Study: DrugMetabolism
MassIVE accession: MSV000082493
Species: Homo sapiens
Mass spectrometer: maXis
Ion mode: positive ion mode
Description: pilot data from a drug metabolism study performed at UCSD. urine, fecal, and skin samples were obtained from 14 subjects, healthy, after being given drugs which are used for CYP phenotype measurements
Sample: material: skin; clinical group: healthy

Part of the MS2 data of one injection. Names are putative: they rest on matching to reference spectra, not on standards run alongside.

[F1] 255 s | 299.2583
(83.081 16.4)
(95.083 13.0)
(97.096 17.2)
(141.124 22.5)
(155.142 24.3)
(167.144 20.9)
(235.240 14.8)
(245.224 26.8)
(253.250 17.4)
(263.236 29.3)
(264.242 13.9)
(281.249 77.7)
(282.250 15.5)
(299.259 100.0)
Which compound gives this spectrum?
The ion is C18H35O3+.
Peaks: 155.142 C10H19O+; 235.240 C17H31+ (loss of CH2O2 + H2O); 245.224 C18H29+ (loss of 3 H2O); 253.250 C17H33O+ (loss of CH2O2); 263.236 C18H31O+ (loss of 2 H2O); 281.249 C18H33O2+ (loss of H2O); 299.259 C18H35O3+ precursor
Structure candidates for C18H34O3 [M+H]+, most likely first: 9-Oxooctadecanoic acid, CCCCCCCCCC(=O)CCCCCCCC(=O)O, p=0.06; FA 18:1+1O, CCCCCCCCC1OC1CCCCCCCC(=O)O, p=0.04; 10-Oxooctadecanoic acid, CCCCCCCCC(=O)CCCCCCCCC(=O)O, p=0.03; not listed, p=0.87

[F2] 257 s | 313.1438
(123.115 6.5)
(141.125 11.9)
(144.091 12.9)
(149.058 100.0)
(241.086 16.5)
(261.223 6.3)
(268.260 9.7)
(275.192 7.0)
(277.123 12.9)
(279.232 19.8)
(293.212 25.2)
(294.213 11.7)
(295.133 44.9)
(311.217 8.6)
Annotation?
The ion is C19H21O4+.
Peaks: 123.115 C9H15+; 149.058 C9H9O2+; 241.086 C15H13O3+ (loss of C4H8O); 277.123 C19H17O2+ (loss of 2 H2O); 295.133 C19H19O3+ (loss of H2O)

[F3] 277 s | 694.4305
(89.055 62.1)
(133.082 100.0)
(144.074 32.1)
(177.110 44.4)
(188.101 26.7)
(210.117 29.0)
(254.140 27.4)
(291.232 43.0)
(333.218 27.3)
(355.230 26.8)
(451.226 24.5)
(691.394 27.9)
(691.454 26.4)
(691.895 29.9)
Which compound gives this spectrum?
No confident match or formula.

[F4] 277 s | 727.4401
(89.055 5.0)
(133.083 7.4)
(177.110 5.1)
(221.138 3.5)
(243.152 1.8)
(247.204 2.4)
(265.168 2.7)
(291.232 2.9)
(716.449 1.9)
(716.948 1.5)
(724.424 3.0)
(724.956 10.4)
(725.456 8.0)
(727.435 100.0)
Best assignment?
Unknown.

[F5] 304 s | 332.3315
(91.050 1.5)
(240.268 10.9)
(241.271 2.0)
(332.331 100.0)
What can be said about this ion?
[M]+ of C23H42N: Benzyl-dimethyl-tetradecylammonium, CCCCCCCCCCCCCC[N+](C)(C)Cc1ccccc1, or an isomer much like it. Class: Benzene and substituted derivatives.
Peaks: 240.268 C16H34N+ (loss of C7H8); 332.331 C23H42N+ precursor
Structure candidates for C23H42N [M]+, most likely first: Benzyl-dimethyl-tetradecylammonium, CCCCCCCCCCCCCC[N+](C)(C)Cc1ccccc1, p=0.97; not listed, p=0.03

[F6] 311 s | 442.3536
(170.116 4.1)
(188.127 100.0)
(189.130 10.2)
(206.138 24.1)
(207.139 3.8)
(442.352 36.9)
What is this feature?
C25H48NO5+; most likely C25H47NO5 as [M+H]+. No structure assigned.
Peaks: 170.116 C9H16NO2+; 188.127 C9H18NO3+; 206.138 C9H20NO4+; 442.352 C25H48NO5+ precursor

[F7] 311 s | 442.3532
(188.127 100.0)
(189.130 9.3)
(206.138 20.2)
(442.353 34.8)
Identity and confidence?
C25H48NO5+; most likely C25H47NO5 as [M+H]+. No structure assigned.
Peaks: 188.127 C9H18NO3+; 206.138 C9H20NO4+; 442.353 C25H48NO5+ precursor

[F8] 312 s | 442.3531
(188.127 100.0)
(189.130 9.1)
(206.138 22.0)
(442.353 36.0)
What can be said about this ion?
C25H48NO5+; most likely C25H47NO5 as [M+H]+. No structure assigned. Class: Fatty Acyls.
Peaks: 188.127 C9H18NO3+; 206.138 C9H20NO4+; 442.353 C25H48NO5+ precursor

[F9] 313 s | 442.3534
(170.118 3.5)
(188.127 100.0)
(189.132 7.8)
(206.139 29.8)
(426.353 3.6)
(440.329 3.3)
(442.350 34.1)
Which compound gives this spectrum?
C25H48NO5+; most likely C25H47NO5 as [M+H]+. No structure assigned. Class: Fatty Acyls.
Peaks: 188.127 C9H18NO3+; 206.139 C9H20NO4+; 442.350 C25H48NO5+ precursor

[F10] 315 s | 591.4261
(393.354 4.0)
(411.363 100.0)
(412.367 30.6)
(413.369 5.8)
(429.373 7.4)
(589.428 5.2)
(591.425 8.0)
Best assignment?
C35H59O7+; most likely C35H58O7 as [M+H]+. No structure assigned.
Peaks: 411.363 C29H47O+; 429.373 C29H49O2+; 591.425 C35H59O7+ precursor
Structure candidates for C35H58O7 [M+H]+, most likely first: CCC(CCC(C)C1CCC2C3C(=O)C=C4CC(OC5OC(CO)C(O)C(O)C5O)CCC4(C)C3CCC12C)C(C)C, p=0.47; not listed, p=0.53

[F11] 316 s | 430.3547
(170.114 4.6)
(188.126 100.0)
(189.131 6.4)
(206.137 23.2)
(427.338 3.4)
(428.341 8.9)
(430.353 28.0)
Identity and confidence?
C24H48NO5+; most likely C24H47NO5 as [M+H]+. No structure assigned.
Peaks: 188.126 C9H18NO3+; 206.137 C9H20NO4+; 430.353 C24H48NO5+ precursor

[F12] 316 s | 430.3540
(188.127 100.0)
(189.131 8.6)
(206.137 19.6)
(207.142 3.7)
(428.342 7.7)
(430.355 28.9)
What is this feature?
C24H48NO5+; most likely C24H47NO5 as [M+H]+. No structure assigned.
Peaks: 188.127 C9H18NO3+; 206.137 C9H20NO4+; 430.355 C24H48NO5+ precursor

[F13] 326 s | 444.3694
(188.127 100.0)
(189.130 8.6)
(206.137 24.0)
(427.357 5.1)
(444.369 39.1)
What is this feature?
C25H50NO5+; most likely C25H49NO5 as [M+H]+. No structure assigned. Class: Fatty Acyls.
Peaks: 188.127 C9H18NO3+; 206.137 C9H20NO4+; 444.369 C25H50NO5+ precursor
Structure candidates for C25H49NO5 [M+H]+, most likely first: CCCCCCCCCCCCCCCC(=O)OCCCNC(=O)C(O)C(C)(C)CO (in silico), p=0.21; CCCCCCCCCCCCCCCC(=O)OCC(C)(C)C(O)C(=O)NCCCO, p=0.06; not listed, p=0.73

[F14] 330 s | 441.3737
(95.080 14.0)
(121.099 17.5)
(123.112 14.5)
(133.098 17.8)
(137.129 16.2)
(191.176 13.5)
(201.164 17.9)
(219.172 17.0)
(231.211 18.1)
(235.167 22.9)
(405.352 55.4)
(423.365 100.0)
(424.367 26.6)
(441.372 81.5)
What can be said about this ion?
C30H49O2+; most likely C30H48O2 as [M+H]+. No structure assigned.
Peaks: 201.164 C15H21+; 219.172 C15H23O+; 231.211 C17H27+; 235.167 C15H23O2+; 405.352 C30H45+ (loss of 2 H2O); 423.365 C30H47O+ (loss of H2O); 441.372 C30H49O2+ precursor

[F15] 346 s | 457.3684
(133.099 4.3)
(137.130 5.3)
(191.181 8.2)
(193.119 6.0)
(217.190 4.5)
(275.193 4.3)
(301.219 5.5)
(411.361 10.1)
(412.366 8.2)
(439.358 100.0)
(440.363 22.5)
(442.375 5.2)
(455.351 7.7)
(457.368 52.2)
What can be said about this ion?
C30H49O3+; most likely C30H48O3 as [M+H]+. No structure assigned.
Peaks: 411.361 C29H47O+ (loss of CH2O2); 439.358 C30H47O2+ (loss of H2O); 457.368 C30H49O3+ precursor
Structure candidates for C30H48O3 [M+H]+, most likely first: Bryonolic acid, CC1(C(=O)O)CCC2(C)CCC3(C)C4=C(CCC3(C)C2C1)C1(C)CCC(O)C(C)(C)C1CC4, p=0.22; Beta-Peltoboykinolic Acid, CC1(C)CCC2(C)CCC3(C(=O)O)C(=CCC4C5(C)CCC(O)C(C)(C)C5CCC43C)C2C1, p=0.11; Polpunonic acid, CC1C(=O)CCC2C1(C)CCC1C2(C)CCC2(C)C3CC(C)(C(=O)O)CCC3(C)CCC12C, p=0.07; Katonic acid, CC1(C(=O)O)CCC2(C)CCC3(C)C(=CCC4C5(C)CCC(O)C(C)(C)C5CCC43C)C2C1, p=0.05; not listed, p=0.55

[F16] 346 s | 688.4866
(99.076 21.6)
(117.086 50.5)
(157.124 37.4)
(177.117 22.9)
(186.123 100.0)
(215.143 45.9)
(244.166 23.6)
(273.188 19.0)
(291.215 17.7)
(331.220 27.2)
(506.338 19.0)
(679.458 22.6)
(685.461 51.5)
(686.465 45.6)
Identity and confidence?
No confident match or formula.

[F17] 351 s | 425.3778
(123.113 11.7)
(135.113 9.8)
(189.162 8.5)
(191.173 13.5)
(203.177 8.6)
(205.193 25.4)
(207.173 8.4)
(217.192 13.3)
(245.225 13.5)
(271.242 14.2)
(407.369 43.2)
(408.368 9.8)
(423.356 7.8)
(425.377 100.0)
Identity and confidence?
The ion is C30H49O+. Class: Prenol lipids.
Peaks: 189.162 C14H21+; 203.177 C15H23+; 205.193 C15H25+; 207.173 C14H23O+; 217.192 C16H25+; 245.225 C18H29+; 271.242 C20H31+; 407.369 C30H47+ (loss of H2O); 425.377 C30H49O+ precursor

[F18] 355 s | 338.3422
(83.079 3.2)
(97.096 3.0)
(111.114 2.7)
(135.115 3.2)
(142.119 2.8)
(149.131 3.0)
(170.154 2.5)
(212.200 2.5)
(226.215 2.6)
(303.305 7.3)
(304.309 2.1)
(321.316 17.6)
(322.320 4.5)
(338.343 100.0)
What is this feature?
Lipid FA 22:1 amide (C22H43NO, [M+H]+); chains and positions are not fixed.
Peaks: 135.115 C10H15+; 149.131 C11H17+; 170.154 C10H20NO+; 212.200 C13H26NO+; 226.215 C14H28NO+; 303.305 C22H39+ (loss of H2O + NH3); 321.316 C22H41O+ (loss of NH3); 338.343 C22H44NO+ precursor

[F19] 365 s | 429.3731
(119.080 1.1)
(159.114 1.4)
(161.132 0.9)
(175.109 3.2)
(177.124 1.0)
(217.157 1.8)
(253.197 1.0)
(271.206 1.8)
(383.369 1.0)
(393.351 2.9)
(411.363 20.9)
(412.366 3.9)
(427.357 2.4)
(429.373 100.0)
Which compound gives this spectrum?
The ion is C29H49O2+.
Peaks: 161.132 C12H17+; 217.157 C15H21O+; 271.206 C19H27O+; 383.369 C28H47+ (loss of CH2O2); 393.351 C29H45+ (loss of 2 H2O); 411.363 C29H47O+ (loss of H2O); 429.373 C29H49O2+ precursor

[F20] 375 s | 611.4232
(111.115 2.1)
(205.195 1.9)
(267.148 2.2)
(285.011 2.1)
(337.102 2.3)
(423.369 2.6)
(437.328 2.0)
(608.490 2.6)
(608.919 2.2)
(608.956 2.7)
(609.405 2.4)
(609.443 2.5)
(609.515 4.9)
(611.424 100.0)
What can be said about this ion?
No confident match or formula.

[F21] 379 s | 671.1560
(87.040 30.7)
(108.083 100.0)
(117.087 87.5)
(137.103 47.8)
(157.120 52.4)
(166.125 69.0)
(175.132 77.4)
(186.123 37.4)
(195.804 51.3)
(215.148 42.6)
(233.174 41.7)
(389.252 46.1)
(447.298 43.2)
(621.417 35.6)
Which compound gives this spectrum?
Unassigned.

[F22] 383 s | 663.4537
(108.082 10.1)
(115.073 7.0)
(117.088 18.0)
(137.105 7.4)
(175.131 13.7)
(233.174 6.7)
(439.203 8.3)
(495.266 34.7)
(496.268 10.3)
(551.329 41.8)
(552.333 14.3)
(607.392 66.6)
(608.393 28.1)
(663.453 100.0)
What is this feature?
Tentative: Tris(2,4-di-tert-butylphenyl)phosphate (C42H63O4P, [M+H]+), CC(C)(C)c1ccc(OP(=O)(Oc2ccc(C(C)(C)C)cc2C(C)(C)C)Oc2ccc(C(C)(C)C)cc2C(C)(C)C)c(C(C)(C)C)c1, or a close isomer.
Peaks: 439.203 C26H32O4P+; 495.266 C30H40O4P+; 551.329 C34H48O4P+; 607.392 C38H56O4P+ (loss of C4H8); 663.453 C42H64O4P+ precursor

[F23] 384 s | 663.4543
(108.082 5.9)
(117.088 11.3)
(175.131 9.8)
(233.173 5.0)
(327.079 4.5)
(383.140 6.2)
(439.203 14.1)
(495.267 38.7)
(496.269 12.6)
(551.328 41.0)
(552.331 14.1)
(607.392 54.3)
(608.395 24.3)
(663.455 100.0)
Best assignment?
Putatively Tris(2,4-di-tert-butylphenyl)phosphate (C42H63O4P, [M+H]+): CC(C)(C)c1ccc(OP(=O)(Oc2ccc(C(C)(C)C)cc2C(C)(C)C)Oc2ccc(C(C)(C)C)cc2C(C)(C)C)c(C(C)(C)C)c1.
Peaks: 383.140 C22H24O4P+; 439.203 C26H32O4P+; 495.267 C30H40O4P+; 551.328 C34H48O4P+; 607.392 C38H56O4P+ (loss of C4H8); 663.455 C42H64O4P+ precursor

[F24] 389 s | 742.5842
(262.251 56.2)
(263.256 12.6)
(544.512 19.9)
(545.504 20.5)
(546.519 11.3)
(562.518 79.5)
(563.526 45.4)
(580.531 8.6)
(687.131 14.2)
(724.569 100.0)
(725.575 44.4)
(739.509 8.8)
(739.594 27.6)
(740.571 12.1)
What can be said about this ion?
C42H80NO9+; most likely C42H79NO9 as [M+H]+. No structure assigned. Class: Sphingolipids.
Peaks: 262.251 C18H32N+; 545.504 C40H65+; 546.519 C36H68NO2+; 562.518 C36H68NO3+; 580.531 C36H70NO4+; 724.569 C42H78NO8+ (loss of H2O)
